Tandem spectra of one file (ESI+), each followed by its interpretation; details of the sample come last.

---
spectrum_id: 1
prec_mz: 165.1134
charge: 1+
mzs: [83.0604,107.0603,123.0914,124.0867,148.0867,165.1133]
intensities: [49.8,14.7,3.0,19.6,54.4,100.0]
assignment: ["C4H7N2+ (C4H6N2 lost)","C6H7N2+ (C2H6N2 lost)","C7H11N2+ (CH2N2 lost)","C6H10N3+ (C2H3N lost)","C8H10N3+ (NH3 lost)","precursor"]
Annotation: The ion is C8H13N4+. Retention 756 s.

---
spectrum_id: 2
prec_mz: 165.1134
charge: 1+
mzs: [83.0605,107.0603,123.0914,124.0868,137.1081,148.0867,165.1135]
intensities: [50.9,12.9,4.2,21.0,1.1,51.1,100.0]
assignment: ["C4H7N2+ (C4H6N2 lost)","C6H7N2+ (C2H6N2 lost)","C7H11N2+ (CH2N2 lost)","C6H10N3+ (C2H3N lost)",null,"C8H10N3+ (NH3 lost)","precursor"]
Annotation: The ion is C8H13N4+. Retention 715 s.

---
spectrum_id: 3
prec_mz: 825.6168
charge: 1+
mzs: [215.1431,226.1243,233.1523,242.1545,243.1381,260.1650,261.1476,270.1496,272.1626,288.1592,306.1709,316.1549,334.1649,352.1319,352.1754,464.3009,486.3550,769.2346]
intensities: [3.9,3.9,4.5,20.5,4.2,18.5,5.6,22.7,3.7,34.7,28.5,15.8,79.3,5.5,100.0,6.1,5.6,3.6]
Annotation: Not annotated. Retention 636 s.

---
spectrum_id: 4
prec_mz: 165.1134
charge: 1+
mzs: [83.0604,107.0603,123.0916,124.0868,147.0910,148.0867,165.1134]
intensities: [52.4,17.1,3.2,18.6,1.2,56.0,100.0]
assignment: ["C4H7N2+ (C4H6N2 lost)","C6H7N2+ (C2H6N2 lost)","C7H11N2+ (CH2N2 lost)","C6H10N3+ (C2H3N lost)",null,"C8H10N3+ (NH3 lost)","precursor"]
Annotation: The ion is C8H13N4+. Retention 736 s.

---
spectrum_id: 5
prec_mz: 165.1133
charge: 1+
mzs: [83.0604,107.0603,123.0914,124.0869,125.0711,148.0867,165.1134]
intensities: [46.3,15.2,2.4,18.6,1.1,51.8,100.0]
assignment: ["C4H7N2+ (C4H6N2 lost)","C6H7N2+ (C2H6N2 lost)","C7H11N2+ (CH2N2 lost)","C6H10N3+ (C2H3N lost)",null,"C8H10N3+ (NH3 lost)","precursor"]
Annotation: The ion is C8H13N4+. Retention 746 s.

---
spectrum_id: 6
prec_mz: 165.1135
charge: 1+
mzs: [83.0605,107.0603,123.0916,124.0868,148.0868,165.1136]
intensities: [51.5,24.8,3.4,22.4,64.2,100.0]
assignment: ["C4H7N2+ (C4H6N2 lost)","C6H7N2+ (C2H6N2 lost)","C7H11N2+ (CH2N2 lost)","C6H10N3+ (C2H3N lost)","C8H10N3+ (NH3 lost)","precursor"]
Annotation: The ion is C8H13N4+. Retention 613 s.

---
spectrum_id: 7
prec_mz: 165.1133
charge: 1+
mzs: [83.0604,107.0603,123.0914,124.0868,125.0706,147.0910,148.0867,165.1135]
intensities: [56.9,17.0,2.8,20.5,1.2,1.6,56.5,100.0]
assignment: ["C4H7N2+ (C4H6N2 lost)","C6H7N2+ (C2H6N2 lost)","C7H11N2+ (CH2N2 lost)","C6H10N3+ (C2H3N lost)",null,null,"C8H10N3+ (NH3 lost)","precursor"]
Annotation: The ion is C8H13N4+. Retention 731 s.

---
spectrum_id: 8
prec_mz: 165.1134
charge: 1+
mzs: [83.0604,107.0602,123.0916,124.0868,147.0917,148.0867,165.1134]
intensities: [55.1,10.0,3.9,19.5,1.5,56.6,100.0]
assignment: ["C4H7N2+ (C4H6N2 lost)","C6H7N2+ (C2H6N2 lost)","C7H11N2+ (CH2N2 lost)","C6H10N3+ (C2H3N lost)",null,"C8H10N3+ (NH3 lost)","precursor"]
Annotation: The ion is C8H13N4+. Retention 710 s.

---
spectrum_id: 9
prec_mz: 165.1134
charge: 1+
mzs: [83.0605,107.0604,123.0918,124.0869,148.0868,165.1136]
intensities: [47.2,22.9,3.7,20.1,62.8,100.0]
assignment: ["C4H7N2+ (C4H6N2 lost)","C6H7N2+ (C2H6N2 lost)","C7H11N2+ (CH2N2 lost)","C6H10N3+ (C2H3N lost)","C8H10N3+ (NH3 lost)","precursor"]
Annotation: The ion is C8H13N4+. Retention 629 s.

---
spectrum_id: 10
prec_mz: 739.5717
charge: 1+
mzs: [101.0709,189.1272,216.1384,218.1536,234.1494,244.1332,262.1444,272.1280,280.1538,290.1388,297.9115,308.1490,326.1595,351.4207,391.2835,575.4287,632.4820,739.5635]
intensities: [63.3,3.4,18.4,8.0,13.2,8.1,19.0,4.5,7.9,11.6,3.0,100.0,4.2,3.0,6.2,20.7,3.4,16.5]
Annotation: Not annotated. Retention 647 s.

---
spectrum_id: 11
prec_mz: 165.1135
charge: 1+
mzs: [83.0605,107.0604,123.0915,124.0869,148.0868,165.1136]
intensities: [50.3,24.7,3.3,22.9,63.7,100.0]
assignment: ["C4H7N2+ (C4H6N2 lost)","C6H7N2+ (C2H6N2 lost)","C7H11N2+ (CH2N2 lost)","C6H10N3+ (C2H3N lost)","C8H10N3+ (NH3 lost)","precursor"]
Annotation: The ion is C8H13N4+. Retention 618 s.

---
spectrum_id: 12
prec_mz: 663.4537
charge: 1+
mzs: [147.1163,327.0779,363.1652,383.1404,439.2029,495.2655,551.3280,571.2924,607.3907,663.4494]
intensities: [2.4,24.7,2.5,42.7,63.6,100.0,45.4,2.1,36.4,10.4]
assignment: [null,null,null,"C22H24O4P+","C26H32O4P+","C30H40O4P+ (C12H24 lost)","C34H48O4P+ (C8H16 lost)",null,"C38H56O4P+ (C4H8 lost)","precursor"]
Annotation: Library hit: Tris(2,4-di-tert-butylphenyl)phosphate; C42H63O4P; [M+H]+; CC(C)(C)c1ccc(OP(=O)(Oc2ccc(C(C)(C)C)cc2C(C)(C)C)Oc2ccc(C(C)(C)C)cc2C(C)(C)C)c(C(C)(C)C)c1. Retention 701 s.

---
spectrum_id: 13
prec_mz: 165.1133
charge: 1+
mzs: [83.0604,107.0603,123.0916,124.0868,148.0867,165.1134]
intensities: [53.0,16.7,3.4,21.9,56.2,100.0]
assignment: ["C4H7N2+ (C4H6N2 lost)","C6H7N2+ (C2H6N2 lost)","C7H11N2+ (CH2N2 lost)","C6H10N3+ (C2H3N lost)","C8H10N3+ (NH3 lost)","precursor"]
Annotation: The ion is C8H13N4+. Retention 762 s.

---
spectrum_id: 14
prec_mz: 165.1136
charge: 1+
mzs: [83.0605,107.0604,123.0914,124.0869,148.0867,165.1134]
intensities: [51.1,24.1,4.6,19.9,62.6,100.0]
assignment: ["C4H7N2+ (C4H6N2 lost)","C6H7N2+ (C2H6N2 lost)","C7H11N2+ (CH2N2 lost)","C6H10N3+ (C2H3N lost)","C8H10N3+ (NH3 lost)","precursor"]
Annotation: The ion is C8H13N4+. Retention 637 s.

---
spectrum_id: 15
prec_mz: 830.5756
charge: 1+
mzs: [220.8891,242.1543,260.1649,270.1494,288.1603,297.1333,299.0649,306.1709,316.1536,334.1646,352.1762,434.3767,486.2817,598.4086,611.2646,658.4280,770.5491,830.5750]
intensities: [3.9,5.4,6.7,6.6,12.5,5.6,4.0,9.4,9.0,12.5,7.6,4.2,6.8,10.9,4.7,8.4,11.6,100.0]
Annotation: Unknown. Retention 637 s.

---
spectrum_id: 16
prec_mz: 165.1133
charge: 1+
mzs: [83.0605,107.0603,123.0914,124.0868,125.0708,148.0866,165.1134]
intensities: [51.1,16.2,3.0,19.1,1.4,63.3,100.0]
assignment: ["C4H7N2+ (C4H6N2 lost)","C6H7N2+ (C2H6N2 lost)","C7H11N2+ (CH2N2 lost)","C6H10N3+ (C2H3N lost)",null,"C8H10N3+ (NH3 lost)","precursor"]
Annotation: The ion is C8H13N4+. Retention 751 s.

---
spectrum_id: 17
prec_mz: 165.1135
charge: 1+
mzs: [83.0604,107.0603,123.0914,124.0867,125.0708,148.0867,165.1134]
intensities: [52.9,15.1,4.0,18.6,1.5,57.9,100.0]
assignment: ["C4H7N2+ (C4H6N2 lost)","C6H7N2+ (C2H6N2 lost)","C7H11N2+ (CH2N2 lost)","C6H10N3+ (C2H3N lost)",null,"C8H10N3+ (NH3 lost)","precursor"]
Annotation: The ion is C8H13N4+. Retention 741 s.

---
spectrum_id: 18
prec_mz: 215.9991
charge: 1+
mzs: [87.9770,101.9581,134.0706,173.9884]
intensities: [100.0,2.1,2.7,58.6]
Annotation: No annotation. Retention 724 s.

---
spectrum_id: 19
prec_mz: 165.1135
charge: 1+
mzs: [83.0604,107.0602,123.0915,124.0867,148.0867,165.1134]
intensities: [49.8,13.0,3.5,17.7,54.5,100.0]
assignment: ["C4H7N2+ (C4H6N2 lost)","C6H7N2+ (C2H6N2 lost)","C7H11N2+ (CH2N2 lost)","C6H10N3+ (C2H3N lost)","C8H10N3+ (NH3 lost)","precursor"]
Annotation: The ion is C8H13N4+. Retention 720 s.

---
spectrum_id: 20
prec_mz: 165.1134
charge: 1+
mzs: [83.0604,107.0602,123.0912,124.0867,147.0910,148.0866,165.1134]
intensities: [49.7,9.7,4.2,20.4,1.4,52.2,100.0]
assignment: ["C4H7N2+ (C4H6N2 lost)","C6H7N2+ (C2H6N2 lost)","C7H11N2+ (CH2N2 lost)","C6H10N3+ (C2H3N lost)",null,"C8H10N3+ (NH3 lost)","precursor"]
Annotation: The ion is C8H13N4+. Retention 689 s.

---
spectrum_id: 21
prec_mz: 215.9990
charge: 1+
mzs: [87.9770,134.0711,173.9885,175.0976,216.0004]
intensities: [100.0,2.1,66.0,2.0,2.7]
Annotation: No confident match or formula. Retention 747 s.

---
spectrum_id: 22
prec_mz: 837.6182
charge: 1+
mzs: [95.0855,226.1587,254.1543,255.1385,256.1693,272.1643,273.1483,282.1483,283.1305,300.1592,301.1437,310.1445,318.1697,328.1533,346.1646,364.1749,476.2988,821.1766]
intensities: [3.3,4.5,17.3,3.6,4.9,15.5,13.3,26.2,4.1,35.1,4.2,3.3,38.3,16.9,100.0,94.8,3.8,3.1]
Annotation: Not annotated. Retention 646 s.

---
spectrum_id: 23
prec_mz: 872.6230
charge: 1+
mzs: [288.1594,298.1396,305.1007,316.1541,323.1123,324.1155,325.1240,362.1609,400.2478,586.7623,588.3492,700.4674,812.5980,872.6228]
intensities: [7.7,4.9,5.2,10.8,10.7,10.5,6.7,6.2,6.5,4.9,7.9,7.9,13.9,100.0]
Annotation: Not annotated. Retention 675 s.

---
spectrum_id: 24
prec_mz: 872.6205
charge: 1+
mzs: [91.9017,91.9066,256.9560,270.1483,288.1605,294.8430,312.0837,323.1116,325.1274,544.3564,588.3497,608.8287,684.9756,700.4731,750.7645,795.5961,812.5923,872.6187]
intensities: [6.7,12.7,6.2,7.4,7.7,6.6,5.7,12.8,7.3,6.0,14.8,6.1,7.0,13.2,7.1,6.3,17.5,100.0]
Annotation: Unknown. Retention 671 s.

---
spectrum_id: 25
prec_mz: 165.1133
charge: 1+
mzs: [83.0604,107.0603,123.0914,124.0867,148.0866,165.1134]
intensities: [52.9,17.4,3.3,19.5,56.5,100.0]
assignment: ["C4H7N2+ (C4H6N2 lost)","C6H7N2+ (C2H6N2 lost)","C7H11N2+ (CH2N2 lost)","C6H10N3+ (C2H3N lost)","C8H10N3+ (NH3 lost)","precursor"]
Annotation: The ion is C8H13N4+. Retention 767 s.

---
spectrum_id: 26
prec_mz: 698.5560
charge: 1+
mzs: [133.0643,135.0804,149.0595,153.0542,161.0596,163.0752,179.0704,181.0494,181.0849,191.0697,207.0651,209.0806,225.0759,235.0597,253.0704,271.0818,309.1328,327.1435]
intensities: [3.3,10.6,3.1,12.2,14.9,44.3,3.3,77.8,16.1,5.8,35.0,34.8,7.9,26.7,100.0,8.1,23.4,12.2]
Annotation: No annotation. Retention 693 s.

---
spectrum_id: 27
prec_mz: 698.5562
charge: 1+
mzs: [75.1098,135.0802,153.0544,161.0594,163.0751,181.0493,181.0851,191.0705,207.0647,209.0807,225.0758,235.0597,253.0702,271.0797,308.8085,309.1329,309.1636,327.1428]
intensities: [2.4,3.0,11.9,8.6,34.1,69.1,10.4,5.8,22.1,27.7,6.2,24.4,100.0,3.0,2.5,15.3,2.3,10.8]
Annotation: Not annotated. Retention 698 s.

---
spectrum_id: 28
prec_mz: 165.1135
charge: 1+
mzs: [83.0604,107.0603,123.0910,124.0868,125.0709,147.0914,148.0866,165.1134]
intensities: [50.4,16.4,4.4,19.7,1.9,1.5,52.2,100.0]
assignment: ["C4H7N2+ (C4H6N2 lost)","C6H7N2+ (C2H6N2 lost)","C7H11N2+ (CH2N2 lost)","C6H10N3+ (C2H3N lost)",null,null,"C8H10N3+ (NH3 lost)","precursor"]
Annotation: The ion is C8H13N4+. Retention 725 s.

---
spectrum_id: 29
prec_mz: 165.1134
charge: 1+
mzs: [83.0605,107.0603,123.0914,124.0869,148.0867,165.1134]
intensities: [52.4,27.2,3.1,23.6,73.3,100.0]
assignment: ["C4H7N2+ (C4H6N2 lost)","C6H7N2+ (C2H6N2 lost)","C7H11N2+ (CH2N2 lost)","C6H10N3+ (C2H3N lost)","C8H10N3+ (NH3 lost)","precursor"]
Annotation: The ion is C8H13N4+. Retention 624 s.

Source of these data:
Organism or sample type: Tunicata
Acquired on: Q Exactive
Preparation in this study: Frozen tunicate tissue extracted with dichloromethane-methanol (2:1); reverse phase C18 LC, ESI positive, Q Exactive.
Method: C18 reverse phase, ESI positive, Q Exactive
Extract: dichloromethane-methanol (2:1)
Strain: Didemnum sp - Orange
Material: tunicate tissue
Dataset: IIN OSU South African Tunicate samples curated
